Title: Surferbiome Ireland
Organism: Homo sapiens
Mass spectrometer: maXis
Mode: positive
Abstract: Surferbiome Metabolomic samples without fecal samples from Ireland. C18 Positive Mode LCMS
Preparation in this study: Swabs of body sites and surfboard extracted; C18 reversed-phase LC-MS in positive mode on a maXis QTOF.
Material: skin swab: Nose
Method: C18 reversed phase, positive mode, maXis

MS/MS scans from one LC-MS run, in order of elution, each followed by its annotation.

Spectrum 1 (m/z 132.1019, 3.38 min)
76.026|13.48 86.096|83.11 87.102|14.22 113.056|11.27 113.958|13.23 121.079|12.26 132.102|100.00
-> C6H14NO2+; most likely C6H13NO2 as [M+H]+. No structure assigned. Class: Carboxylic acids and derivatives. (p = 0.96).
Possible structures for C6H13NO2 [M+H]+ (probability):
- Leucine, CC(C)CC(N)C(=O)O 26%
- Isoleucine, CCC(C)C(N)C(=O)O 3%
- other 71%
Peaks:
- 86.096 = C5H12N+ (CH2O2 lost)
- 132.102 = C6H14NO2+ precursor

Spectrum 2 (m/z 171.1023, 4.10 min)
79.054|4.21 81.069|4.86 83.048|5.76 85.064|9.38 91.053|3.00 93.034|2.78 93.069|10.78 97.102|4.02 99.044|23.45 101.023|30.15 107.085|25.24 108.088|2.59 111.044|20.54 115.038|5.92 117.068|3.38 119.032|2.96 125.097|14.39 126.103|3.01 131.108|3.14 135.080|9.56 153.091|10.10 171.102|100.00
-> Composition C9H15O3+; not identified further. (p = 1.00).
Peaks:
- 79.054 = C6H7+ (C3H8O3 lost)
- 81.069 = C6H9+ (C3H6O3 lost)
- 85.064 = C5H9O+ (C4H6O2 lost)
- 93.034 = C6H5O+ (C3H10O2 lost)
- 93.069 = C7H9+ (C2H6O3 lost)
- 99.044 = C5H7O2+ (C4H8O lost)
- 101.023 = C4H5O3+ (C5H10 lost)
- 107.085 = C8H11+ (CH2O2 + H2O lost)
- 111.044 = C6H7O2+ (C3H8O lost)
- 125.097 = C8H13O+ (CH2O2 lost)
- 135.080 = C9H11O+ (2 H2O lost)
- 153.091 = C9H13O2+ (H2O lost)
- 171.102 = C9H15O3+ precursor

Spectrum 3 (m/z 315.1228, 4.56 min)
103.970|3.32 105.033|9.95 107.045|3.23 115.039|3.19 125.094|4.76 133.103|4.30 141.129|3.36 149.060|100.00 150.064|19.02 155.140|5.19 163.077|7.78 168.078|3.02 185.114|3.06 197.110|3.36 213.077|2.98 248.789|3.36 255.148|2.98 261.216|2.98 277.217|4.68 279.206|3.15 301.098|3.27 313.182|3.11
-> C18H19O5+; most likely C18H18O5 as [M+H]+. No structure assigned. (p = 0.96).
Possible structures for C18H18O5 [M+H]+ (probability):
- Diethylene glycol dibenzoate, O=C(OCCOCCOC(=O)c1ccccc1)c1ccccc1 43%
- other 57%
Peaks:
- 105.033 = C7H5O+
- 149.060 = C9H9O2+ (C9H10O3 lost)

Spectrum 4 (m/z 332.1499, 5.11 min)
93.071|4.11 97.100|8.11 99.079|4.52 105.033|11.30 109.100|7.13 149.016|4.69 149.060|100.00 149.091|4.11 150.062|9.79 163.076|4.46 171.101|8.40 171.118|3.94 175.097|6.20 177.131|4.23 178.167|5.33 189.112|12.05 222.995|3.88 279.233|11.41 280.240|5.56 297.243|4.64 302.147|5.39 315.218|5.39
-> Composition C18H22NO5+; not identified further. (p = 0.97).
Peaks:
- 93.071 = C7H9+
- 97.100 = C7H13+
- 105.033 = C7H5O+
- 109.100 = C8H13+
- 149.060 = C9H9O2+ (C9H13NO3 lost)
- 163.076 = C10H11O2+ (C8H11NO3 lost)
- 171.101 = C9H15O3+ (C9H7NO2 lost)
- 175.097 = C8H15O4+ (C10H7NO lost)
- 189.112 = C9H17O4+ (C9H5NO lost)

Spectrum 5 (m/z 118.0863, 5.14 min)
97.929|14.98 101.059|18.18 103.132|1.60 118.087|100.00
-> Composition C5H12NO2+; not identified further. (p = 0.99).
Peaks:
- 101.059 = C5H9O2+ (NH3 lost)
- 118.087 = C5H12NO2+ precursor

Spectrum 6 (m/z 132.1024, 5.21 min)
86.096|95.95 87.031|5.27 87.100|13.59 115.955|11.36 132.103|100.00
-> C6H14NO2+; most likely C6H13NO2 as [M+H]+. No structure assigned. Class: Carboxylic acids and derivatives. (p = 0.98).
Possible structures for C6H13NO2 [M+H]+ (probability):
- Leucine, CC(C)CC(N)C(=O)O 26%
- Isoleucine, CCC(C)C(N)C(=O)O 3%
- other 71%
Peaks:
- 86.096 = C5H12N+ (CH2O2 lost)
- 132.103 = C6H14NO2+ precursor

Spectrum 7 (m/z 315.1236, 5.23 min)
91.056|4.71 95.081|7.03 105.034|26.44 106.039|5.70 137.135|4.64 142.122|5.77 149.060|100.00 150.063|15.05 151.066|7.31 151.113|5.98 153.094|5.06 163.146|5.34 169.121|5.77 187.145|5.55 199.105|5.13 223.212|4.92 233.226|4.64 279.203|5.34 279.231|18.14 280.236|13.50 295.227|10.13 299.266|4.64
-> C18H19O5+; most likely C18H18O5 as [M+H]+. No structure assigned. (p = 0.93).
Possible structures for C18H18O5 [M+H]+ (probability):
- Diethylene glycol dibenzoate, O=C(OCCOCCOC(=O)c1ccccc1)c1ccccc1 21%
- other 79%
Peaks:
- 105.034 = C7H5O+
- 149.060 = C9H9O2+ (C9H10O3 lost)

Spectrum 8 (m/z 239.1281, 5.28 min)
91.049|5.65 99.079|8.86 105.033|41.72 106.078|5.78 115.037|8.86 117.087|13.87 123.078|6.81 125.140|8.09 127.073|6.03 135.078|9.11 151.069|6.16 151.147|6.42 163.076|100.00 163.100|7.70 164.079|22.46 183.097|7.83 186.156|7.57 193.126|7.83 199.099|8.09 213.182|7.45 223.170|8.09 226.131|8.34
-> C13H19O4+; most likely C13H18O4 as [M+H]+. No structure assigned. Class: Benzene and substituted derivatives. (p = 0.97).
Possible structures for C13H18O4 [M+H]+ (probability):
- 1-(2-hydroxypropoxy)propan-2-yl benzoate, CC(O)COCC(C)OC(=O)c1ccccc1 38%
- 1-(1-hydroxypropan-2-yloxy)propan-2-yl benzoate, CC(CO)OCC(C)OC(=O)c1ccccc1 8%
- other 54%
Peaks:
- 105.033 = C7H5O+ (C6H14O3 lost)
- 151.147 = C11H19+ (C2O4 lost)
- 163.076 = C10H11O2+ (C3H8O2 lost)

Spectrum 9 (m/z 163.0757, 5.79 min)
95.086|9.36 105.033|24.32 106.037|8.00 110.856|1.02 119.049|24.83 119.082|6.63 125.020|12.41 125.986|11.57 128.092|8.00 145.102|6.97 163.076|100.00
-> C10H11O2+; most likely C10H10O2 as [M+H]+. No structure assigned. (p = 0.96).
Possible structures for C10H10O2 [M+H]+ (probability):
- Benzoylacetone, CC(=O)CC(=O)c1ccccc1 26%
- Allyl benzoate, C=CCOC(=O)c1ccccc1 9%
- Spiro[bicyclo[4.2.0]octa-1,3,5-triene-7,2'-[1,3]dioxolane], c1ccc2c(c1)CC21OCCO1 6%
- other 59%
Peaks:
- 105.033 = C7H5O+ (C3H6O lost)
- 119.049 = C8H7O+ (C2H4O lost)
- 163.076 = C10H11O2+ precursor

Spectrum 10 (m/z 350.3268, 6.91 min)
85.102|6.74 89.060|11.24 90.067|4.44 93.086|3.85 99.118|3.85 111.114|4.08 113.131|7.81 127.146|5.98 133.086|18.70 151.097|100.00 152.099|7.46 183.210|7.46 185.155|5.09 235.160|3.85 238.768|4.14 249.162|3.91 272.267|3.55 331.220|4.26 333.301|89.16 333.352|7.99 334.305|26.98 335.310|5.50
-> C19H44NO4+; most likely C19H40O4 as [M+NH4]+. No structure assigned. Class: Organooxygen compounds. (p = 0.92).
Possible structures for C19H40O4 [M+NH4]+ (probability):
- 2-[2-(2-tridecoxyethoxy)ethoxy]ethanol, CCCCCCCCCCCCCOCCOCCOCCO 50%
- other 50%
Peaks:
- 85.102 = C6H13+
- 151.097 = C6H15O4+ (C13H29N lost)
- 183.210 = C13H27+ (C6H17NO4 lost)
- 333.301 = C19H41O4+ (NH3 lost)

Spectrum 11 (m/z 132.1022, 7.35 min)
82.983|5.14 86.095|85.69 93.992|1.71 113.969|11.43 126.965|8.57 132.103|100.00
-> C6H14NO2+; most likely C6H13NO2 as [M+H]+. No structure assigned. Class: Carboxylic acids and derivatives. (p = 0.97).
Possible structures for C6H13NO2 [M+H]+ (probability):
- Isoleucine, CCC(C)C(N)C(=O)O 26%
- Leucine, CC(C)CC(N)C(=O)O 5%
- other 69%
Peaks:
- 86.095 = C5H12N+ (CH2O2 lost)
- 132.103 = C6H14NO2+ precursor

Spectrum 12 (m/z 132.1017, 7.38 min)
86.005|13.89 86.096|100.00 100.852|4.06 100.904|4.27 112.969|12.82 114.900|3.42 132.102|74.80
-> C6H14NO2+; most likely C6H13NO2 as [M+H]+. No structure assigned. Class: Carboxylic acids and derivatives. (p = 0.97).
Possible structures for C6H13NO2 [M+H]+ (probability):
- Leucine, CC(C)CC(N)C(=O)O 13%
- Isoleucine, CCC(C)C(N)C(=O)O 5%
- other 82%
Peaks:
- 86.096 = C5H12N+ (CH2O2 lost)
- 132.102 = C6H14NO2+ precursor
